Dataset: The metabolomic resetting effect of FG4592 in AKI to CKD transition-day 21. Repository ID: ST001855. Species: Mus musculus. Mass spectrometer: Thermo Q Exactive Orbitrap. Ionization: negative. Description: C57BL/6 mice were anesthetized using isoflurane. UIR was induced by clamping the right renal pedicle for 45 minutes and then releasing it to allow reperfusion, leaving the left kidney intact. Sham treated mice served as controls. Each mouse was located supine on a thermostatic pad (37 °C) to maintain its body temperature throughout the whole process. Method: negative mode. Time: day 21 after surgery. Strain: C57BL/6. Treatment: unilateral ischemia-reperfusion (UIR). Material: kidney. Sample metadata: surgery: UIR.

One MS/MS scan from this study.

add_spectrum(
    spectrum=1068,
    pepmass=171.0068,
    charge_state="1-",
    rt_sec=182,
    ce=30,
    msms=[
    (135.0301, 999, "C5H3N4O-"),
    (115.9195, 348),
    (127.0753, 233),
    (99.9242, 140),
    (130.0862, 117),
    (143.0186, 57),
    (128.0166, 52),
    (144.0442, 46),
    (128.0703, 39),
    (74.0230, 34),
    (127.0836, 34),
    (92.0240, 31),
    (111.0803, 29),
    (126.0538, 28),
    (56.9785, 27),
    (79.8876, 26),
    (62.0218, 25)
]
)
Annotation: Likely formula C5H4N4O ([M+Cl]-, ion C5H4ClN4O-). Class: Imidazopyrimidines. This ion alone may not settle the call. (p = 0.92)
